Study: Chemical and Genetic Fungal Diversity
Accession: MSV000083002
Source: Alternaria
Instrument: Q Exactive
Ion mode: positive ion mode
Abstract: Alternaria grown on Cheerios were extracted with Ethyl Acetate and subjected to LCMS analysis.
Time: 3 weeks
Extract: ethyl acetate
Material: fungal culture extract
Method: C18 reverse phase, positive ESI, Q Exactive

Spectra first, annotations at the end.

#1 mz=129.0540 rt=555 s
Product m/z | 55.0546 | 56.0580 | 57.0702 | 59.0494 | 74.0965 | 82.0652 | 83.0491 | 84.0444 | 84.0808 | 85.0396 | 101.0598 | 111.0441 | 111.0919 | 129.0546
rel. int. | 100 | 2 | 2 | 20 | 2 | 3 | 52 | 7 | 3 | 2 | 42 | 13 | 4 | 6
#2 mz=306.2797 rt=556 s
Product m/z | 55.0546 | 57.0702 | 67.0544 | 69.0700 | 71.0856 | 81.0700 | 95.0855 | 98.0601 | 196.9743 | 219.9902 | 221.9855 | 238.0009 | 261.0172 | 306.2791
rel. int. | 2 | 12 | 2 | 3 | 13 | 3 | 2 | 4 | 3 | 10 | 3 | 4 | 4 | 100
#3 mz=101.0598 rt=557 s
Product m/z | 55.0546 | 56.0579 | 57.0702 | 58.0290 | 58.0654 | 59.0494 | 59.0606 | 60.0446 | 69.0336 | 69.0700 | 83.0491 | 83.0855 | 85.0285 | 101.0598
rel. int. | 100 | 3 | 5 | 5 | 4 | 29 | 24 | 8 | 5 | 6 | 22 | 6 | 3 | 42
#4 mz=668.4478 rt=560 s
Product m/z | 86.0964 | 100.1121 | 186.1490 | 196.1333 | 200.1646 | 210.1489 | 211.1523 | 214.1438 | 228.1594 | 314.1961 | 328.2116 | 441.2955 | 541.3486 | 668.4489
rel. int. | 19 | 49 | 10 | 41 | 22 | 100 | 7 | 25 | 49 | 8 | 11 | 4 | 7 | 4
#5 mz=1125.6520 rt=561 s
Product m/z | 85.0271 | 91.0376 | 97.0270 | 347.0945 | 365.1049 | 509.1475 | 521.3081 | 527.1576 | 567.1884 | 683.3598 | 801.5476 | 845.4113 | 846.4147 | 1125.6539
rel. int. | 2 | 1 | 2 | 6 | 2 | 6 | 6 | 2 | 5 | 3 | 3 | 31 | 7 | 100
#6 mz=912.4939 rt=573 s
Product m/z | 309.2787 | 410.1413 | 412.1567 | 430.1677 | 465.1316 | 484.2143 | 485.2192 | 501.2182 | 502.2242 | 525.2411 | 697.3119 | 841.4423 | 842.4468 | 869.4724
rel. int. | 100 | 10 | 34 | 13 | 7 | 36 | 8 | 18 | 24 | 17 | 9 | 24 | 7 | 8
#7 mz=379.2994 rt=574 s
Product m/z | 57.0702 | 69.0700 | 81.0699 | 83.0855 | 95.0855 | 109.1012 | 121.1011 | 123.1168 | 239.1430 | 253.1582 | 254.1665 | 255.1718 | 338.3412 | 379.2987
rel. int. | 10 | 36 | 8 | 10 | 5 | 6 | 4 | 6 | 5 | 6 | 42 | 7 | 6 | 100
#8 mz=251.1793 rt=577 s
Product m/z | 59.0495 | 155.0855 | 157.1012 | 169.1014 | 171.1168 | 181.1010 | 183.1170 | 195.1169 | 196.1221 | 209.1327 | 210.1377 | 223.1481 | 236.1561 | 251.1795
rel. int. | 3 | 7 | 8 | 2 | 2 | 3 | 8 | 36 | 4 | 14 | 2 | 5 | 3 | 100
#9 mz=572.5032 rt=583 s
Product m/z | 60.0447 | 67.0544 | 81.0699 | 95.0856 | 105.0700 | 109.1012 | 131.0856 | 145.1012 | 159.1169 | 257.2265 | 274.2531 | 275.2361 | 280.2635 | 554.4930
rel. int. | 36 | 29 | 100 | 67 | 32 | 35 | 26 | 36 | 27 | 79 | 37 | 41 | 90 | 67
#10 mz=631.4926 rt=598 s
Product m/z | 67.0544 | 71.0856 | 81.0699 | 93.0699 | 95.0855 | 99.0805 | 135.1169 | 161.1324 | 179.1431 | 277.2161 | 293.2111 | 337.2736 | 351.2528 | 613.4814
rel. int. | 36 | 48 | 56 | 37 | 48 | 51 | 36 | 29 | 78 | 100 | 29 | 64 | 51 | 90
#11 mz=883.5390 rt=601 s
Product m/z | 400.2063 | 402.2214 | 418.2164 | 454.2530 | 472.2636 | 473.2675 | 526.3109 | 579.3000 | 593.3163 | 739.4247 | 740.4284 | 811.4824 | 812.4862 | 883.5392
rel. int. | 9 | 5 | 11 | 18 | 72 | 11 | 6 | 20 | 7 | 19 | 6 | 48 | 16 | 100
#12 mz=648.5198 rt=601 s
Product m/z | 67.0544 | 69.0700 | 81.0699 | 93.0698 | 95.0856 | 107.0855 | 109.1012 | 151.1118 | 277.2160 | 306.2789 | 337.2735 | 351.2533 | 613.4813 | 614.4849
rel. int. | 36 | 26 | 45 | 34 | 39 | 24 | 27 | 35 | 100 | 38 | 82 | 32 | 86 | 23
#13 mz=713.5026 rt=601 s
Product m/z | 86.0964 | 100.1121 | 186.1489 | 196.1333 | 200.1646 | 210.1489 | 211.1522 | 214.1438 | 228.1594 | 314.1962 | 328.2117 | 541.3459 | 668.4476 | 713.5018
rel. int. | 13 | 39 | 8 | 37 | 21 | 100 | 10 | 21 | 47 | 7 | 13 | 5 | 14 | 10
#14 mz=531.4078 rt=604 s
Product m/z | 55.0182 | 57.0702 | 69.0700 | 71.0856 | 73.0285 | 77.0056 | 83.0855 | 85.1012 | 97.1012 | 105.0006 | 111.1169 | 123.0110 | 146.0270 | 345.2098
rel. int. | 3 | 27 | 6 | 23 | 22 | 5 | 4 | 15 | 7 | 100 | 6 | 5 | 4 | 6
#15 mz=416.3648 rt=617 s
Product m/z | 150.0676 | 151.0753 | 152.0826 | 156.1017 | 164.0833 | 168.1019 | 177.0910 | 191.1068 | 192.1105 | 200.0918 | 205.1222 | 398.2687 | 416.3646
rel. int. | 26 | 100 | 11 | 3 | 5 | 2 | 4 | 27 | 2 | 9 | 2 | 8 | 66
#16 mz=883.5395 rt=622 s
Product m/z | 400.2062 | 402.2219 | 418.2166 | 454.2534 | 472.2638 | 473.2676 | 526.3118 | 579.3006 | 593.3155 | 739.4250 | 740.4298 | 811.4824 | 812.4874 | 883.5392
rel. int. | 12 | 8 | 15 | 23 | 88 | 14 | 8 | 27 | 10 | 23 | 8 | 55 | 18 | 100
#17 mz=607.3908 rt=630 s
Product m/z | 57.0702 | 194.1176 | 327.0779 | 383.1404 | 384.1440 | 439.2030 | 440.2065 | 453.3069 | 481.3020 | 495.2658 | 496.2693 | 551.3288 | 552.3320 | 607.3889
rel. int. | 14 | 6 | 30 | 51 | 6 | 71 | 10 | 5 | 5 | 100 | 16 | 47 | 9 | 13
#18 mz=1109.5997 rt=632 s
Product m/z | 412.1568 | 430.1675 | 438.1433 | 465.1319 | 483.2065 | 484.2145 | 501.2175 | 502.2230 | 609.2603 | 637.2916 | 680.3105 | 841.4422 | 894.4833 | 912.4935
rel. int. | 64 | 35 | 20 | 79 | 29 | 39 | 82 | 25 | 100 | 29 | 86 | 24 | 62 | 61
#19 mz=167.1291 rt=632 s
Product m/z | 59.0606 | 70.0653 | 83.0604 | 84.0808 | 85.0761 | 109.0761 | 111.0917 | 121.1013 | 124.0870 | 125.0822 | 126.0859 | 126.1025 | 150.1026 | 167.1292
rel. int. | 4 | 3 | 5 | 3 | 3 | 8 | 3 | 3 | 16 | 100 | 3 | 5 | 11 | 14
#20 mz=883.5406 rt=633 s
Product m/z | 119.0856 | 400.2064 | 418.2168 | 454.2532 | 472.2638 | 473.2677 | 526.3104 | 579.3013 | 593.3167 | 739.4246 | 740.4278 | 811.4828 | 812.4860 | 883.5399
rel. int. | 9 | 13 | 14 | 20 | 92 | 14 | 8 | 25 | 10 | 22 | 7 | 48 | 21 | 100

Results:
1 (129.0540): Ion formula C6H9O3+; adduct and structure open. Likely class: Lactones.
2 (306.2797): Ion formula C20H36NO+; adduct and structure open. Possibly formed in the source.
3 (101.0598): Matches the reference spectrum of 5-valerolactone. Formula C5H8O2, ion [M+H]+, structure O1CCCCC1=O. May be an in-source fragment of 1.
4 (668.4478): Main product ions: 228.1594 C12H22NO3+, 210.1489 C12H20NO2+. Ion formula C35H62N3O9+; adduct and structure open. Likely class: Peptidomimetics. Confidence 1.00.
5 (1125.6520): Unknown.
6 (912.4939): Unassigned.
7 (379.2994): Assigned ions: 253.1582 C18H21O+, 109.1012 C8H13+, 83.0855 C6H11+, 81.0699 C6H9+, 69.0700 C5H9+, 57.0702 C4H9+. Ion formula C27H39O+; adduct and structure open. Confidence 0.93.
Possible structures for C27H38O [M+H]+ (probability): CC(C)C(C)C=CC(C)C1CCC2=C3C=CC4=CC(=O)CCC4C3CCC21C (in silico) (0.10); something else (0.90)
8 (251.1793): Ion formula C19H23+; adduct and structure open.
9 (572.5032): Tentative composition C37H66NO3+.
10 (631.4926): Ion C39H67O6+, likely [M+H]+ of C39H66O6; structure open.
11 (883.5390): Not annotated.
12 (648.5198): Ion formula C39H70NO6+; adduct and structure open.
13 (713.5026): The ion is best explained as C37H69N4O9+.
14 (531.4078): Main product ions: 105.0006 C3H5O2S+, 71.0856 C5H11+. Level 3: C30H58O5S | [M+H]+ | CCCCCCCCCCCCOC(=O)CCSCCC(=O)OCCCCCCC(O)CCCCC or isomer Branching and double-bond position are not determined by this spectrum.
15 (416.3648): Unknown.
16 (883.5395): Unassigned.
17 (607.3908): Main product ions: 495.2658 C30H40O4P+, 439.2030 C26H32O4P+, 383.1404 C22H24O4P+. Ion C38H56O4P+, likely [M+H]+ of C38H55O4P; structure open. Likely class: Organic phosphoric acids and derivatives. Confidence 0.95.
Possible structures for C38H55O4P [M+H]+ (probability): CC(C)(C)c1ccc(OP(=O)(Oc2ccc(C(C)(C)C)cc2C(C)(C)C)Oc2ccc(C(C)(C)C)cc2C(C)(C)C)cc1 (in silico) (0.15); (2-tert-butylphenyl) bis(2,4-ditert-butylphenyl) phosphate, CC(C)(C)c1ccc(OP(=O)(Oc2ccccc2C(C)(C)C)Oc2ccc(C(C)(C)C)cc2C(C)(C)C)c(C(C)(C)C)c1 (0.14); something else (0.71)
18 (1109.5997): Unassigned.
19 (167.1291): Ion C8H15N4+, likely [M+H]+ of C8H14N4; structure open.
20 (883.5406): No annotation.
